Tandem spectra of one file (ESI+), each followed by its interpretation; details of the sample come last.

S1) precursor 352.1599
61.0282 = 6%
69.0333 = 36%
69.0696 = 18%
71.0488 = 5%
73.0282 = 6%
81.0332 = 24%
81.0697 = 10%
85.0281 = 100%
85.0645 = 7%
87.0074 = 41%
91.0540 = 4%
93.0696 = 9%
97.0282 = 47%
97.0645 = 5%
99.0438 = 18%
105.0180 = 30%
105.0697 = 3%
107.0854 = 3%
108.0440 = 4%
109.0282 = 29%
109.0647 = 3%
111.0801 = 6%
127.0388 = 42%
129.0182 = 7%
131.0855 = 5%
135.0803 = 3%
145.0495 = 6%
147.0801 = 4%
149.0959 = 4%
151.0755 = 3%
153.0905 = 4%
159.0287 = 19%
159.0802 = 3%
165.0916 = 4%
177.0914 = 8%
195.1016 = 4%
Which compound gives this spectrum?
Likely formula C14H22O9 ([M+NH4]+, ion C14H26NO9+). Confidence 0.94. RT 265 s.
Ranked candidates for C14H22O9 [M+NH4]+: CC(C)=CCOC1OC(COC(=O)CC(=O)O)C(O)C(O)C1O (in silico): 0.10; C=CC(C)(C)OC1OC(COC(=O)CC(=O)O)C(O)C(O)C1O (in silico): 0.04; something else: 0.86

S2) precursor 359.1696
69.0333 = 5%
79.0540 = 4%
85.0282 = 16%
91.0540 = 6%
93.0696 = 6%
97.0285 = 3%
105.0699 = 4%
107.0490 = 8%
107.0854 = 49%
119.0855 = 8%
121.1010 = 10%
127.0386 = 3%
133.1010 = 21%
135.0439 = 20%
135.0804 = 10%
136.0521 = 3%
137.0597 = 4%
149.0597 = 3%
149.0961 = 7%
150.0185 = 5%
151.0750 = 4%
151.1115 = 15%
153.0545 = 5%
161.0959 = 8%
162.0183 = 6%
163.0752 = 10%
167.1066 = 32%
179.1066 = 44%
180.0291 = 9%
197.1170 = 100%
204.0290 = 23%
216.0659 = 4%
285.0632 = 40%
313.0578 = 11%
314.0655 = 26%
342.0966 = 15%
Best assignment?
Likely formula C17H26O8 ([M+H]+, ion C17H27O8+). Confidence 0.92. RT 267 s.

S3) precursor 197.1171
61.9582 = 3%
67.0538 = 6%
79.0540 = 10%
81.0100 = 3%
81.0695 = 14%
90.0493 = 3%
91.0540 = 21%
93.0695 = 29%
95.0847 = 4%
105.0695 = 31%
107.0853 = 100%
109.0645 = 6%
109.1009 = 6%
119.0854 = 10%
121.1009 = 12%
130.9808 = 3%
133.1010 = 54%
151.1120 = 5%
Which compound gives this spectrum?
Composition C11H17O3+; not identified further. Confidence 1.00. May be an in-source fragment of S2. RT 267 s.

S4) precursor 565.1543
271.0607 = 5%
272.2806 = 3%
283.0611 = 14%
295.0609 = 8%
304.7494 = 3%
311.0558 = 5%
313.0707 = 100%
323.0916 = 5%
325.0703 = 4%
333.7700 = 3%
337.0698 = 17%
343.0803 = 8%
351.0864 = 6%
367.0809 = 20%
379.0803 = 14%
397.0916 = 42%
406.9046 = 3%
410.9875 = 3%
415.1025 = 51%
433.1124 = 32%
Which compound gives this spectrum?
Likely formula C26H28O14 ([M+H]+, ion C26H29O14+). Confidence 0.98. RT 268 s.
Ranked candidates for C26H28O14 [M+H]+: O=c1cc(-c2ccc(O)cc2)oc2c(C3OC(CO)C(O)C(O)C3OC3OCC(O)C(O)C3O)c(O)cc(O)c12: 0.34; Isovitexin 2''-O-arabinoside, O=c1cc(-c2ccc(O)cc2)oc2cc(O)c(C3OC(CO)C(O)C(O)C3OC3OCC(O)C(O)C3O)c(O)c12: 0.13; something else: 0.53

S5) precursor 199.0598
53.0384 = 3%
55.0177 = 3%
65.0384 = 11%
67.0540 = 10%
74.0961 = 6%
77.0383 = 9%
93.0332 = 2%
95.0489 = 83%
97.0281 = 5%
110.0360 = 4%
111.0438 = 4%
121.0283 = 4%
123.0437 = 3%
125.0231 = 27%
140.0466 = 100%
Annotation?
Level 2: Syringic acid | C9H10O5 | [M+H]+ | COc1cc(C(=O)O)cc(OC)c1O A positional isomer or stereoisomer could give the same spectrum. Class: Benzene and substituted derivatives. RT 269 s.

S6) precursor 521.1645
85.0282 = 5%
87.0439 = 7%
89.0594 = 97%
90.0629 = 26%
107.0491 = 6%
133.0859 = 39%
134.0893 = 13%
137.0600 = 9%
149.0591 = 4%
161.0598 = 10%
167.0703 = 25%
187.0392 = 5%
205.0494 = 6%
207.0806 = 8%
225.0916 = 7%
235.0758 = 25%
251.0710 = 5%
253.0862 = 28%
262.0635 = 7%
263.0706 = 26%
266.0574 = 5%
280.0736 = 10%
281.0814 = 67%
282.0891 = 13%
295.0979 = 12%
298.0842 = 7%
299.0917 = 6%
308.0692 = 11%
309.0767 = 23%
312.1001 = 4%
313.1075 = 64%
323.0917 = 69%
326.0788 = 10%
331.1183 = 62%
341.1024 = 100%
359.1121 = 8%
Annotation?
Composition C25H29O12+; not identified further. Confidence 0.99. RT 270 s.

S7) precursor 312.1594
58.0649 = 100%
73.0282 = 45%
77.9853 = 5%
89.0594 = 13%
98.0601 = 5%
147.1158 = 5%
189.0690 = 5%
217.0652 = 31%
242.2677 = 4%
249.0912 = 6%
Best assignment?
Thebaine, COC1=CC=C2C3Cc4ccc(OC)c5c4C2(CCN3C)C1O5; C19H21NO3, [M+H]+. No standard was run. Class: Morphinans. Confidence 0.96. RT 271 s.
Ranked candidates for C19H21NO3 [M+H]+: Thebaine, COC1=CC=C2C3Cc4ccc(OC)c5c4C2(CCN3C)C1O5: 0.96; something else: 0.04

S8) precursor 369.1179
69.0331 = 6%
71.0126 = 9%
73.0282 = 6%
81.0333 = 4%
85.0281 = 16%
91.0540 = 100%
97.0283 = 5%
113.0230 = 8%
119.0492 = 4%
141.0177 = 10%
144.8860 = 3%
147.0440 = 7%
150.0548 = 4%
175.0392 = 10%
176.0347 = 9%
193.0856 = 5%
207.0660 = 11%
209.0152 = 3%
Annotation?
Composition C17H21O9+; not identified further. Class: Organooxygen compounds. Confidence 0.96. RT 275 s.

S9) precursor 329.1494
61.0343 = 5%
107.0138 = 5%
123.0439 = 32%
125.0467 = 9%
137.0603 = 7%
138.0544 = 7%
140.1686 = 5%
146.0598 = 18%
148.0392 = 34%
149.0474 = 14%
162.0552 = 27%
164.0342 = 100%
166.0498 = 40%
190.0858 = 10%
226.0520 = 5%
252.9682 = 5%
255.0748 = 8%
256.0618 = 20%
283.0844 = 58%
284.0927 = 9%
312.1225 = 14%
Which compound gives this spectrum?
Composition C18H21N2O4+; not identified further. Confidence 0.93. RT 275 s.

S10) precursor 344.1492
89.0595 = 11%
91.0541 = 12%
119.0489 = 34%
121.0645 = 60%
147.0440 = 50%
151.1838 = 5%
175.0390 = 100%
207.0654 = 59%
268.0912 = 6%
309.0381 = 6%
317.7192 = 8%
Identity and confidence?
C19H21NO5, seen as [M+H]+. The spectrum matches N-trans-Sinapoyltyramine, COc1cc(C=CC(=O)NCCc2ccc(O)cc2)cc(OC)c1O (MSI level 2). Regioisomers cannot be ruled out by MS2. Class: Cinnamic acids and derivatives. RT 277 s.

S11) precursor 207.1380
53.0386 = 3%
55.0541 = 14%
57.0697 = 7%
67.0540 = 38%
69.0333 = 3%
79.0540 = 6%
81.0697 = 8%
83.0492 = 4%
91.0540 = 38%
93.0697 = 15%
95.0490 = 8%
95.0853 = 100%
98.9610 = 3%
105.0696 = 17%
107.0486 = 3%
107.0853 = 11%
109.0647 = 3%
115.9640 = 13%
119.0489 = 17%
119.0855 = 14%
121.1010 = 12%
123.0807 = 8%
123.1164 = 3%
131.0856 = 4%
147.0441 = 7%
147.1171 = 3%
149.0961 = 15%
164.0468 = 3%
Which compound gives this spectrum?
Composition C13H19O2+; not identified further. Confidence 1.00. RT 281 s.

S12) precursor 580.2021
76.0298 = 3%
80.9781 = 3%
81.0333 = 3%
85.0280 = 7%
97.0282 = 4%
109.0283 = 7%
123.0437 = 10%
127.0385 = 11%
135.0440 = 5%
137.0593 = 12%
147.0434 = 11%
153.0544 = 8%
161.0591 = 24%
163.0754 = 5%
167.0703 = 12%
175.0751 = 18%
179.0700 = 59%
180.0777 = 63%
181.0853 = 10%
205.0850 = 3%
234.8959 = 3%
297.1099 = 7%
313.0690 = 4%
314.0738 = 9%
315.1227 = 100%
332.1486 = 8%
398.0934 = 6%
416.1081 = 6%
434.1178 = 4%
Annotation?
Composition C27H34NO13+; not identified further. Confidence 0.92. RT 281 s.

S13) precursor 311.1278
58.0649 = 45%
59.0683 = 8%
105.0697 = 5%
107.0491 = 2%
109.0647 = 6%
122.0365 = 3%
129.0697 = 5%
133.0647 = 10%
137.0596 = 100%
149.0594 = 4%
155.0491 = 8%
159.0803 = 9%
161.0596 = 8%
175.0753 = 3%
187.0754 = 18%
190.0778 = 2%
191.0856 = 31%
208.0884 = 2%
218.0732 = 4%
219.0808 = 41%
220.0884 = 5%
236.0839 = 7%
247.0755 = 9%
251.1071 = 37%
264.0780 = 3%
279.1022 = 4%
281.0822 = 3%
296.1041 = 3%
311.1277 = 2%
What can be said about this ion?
Composition C19H19O4+; not identified further. Confidence 1.00. RT 281 s.

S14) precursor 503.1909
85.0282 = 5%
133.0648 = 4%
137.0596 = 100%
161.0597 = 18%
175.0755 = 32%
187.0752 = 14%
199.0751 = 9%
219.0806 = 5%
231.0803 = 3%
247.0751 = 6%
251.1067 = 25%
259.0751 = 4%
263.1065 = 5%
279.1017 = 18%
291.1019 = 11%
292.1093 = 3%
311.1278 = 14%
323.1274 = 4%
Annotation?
C26H32O11, seen as [M+H-H2O]+. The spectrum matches Dehydrodiconiferyl alcohol 4-O-beta-D-glucopyranoside, COc1cc(C2Oc3c(OC)cc(C=CCO)cc3C2CO)ccc1OC1OC(CO)C(O)C(O)C1O (MSI level 2). No standard was run, so an isomer is possible. (2-arylbenzofuran flavonoids). RT 282 s.

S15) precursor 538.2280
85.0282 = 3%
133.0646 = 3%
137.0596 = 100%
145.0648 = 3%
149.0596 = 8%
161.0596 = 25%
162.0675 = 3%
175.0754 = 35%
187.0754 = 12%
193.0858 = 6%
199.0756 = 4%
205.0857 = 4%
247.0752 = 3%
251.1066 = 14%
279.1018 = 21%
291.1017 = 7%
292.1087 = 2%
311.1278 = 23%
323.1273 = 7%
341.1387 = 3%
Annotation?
Level 3: C26H32O11 | [M+NH4]+ | Dehydrodiconiferyl alcohol 4-O-beta-D-glucopyranoside or isomer | COc1cc(C2Oc3c(OC)cc(C=CCO)cc3C2CO)ccc1OC1OC(CO)C(O)C(O)C1O. Class: Phenylpropanoids and polyketides > 2-arylbenzofuran flavonoids. RT 282 s.

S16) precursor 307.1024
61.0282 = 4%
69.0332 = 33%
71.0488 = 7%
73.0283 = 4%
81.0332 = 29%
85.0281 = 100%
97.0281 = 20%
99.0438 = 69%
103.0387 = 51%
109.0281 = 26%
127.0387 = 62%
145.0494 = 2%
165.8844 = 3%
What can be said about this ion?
Composition C12H19O9+; not identified further. Confidence 1.00. RT 283 s.

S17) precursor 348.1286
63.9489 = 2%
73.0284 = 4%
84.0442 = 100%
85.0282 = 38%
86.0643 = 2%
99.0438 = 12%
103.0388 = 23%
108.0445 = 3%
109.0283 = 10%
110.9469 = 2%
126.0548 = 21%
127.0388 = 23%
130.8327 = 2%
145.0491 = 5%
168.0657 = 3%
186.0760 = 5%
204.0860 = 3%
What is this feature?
Composition C14H22NO9+; not identified further. Class: Organooxygen compounds. Confidence 0.98. RT 284 s.

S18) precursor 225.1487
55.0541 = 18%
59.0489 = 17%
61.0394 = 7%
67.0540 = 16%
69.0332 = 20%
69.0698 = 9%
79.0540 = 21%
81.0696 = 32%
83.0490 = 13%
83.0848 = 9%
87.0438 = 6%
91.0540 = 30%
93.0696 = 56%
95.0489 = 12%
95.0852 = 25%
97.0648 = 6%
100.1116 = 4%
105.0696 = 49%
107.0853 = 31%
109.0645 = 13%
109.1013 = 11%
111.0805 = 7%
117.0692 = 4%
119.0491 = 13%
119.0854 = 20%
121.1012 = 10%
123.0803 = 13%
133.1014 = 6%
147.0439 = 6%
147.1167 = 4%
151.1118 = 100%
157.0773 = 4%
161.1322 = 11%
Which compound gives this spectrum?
Likely formula C13H20O3 ([M+H]+, ion C13H21O3+). Confidence 0.92. RT 286 s.

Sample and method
Species: Piper
Mass spectrometer: Orbitrap ID-X
Preparation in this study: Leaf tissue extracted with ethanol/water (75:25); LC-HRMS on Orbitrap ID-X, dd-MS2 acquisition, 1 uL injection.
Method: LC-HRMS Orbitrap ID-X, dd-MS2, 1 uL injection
Material: leaf
Extract: ethanol/water 75:25
Title: Piper Plants LC-HRMS Screening
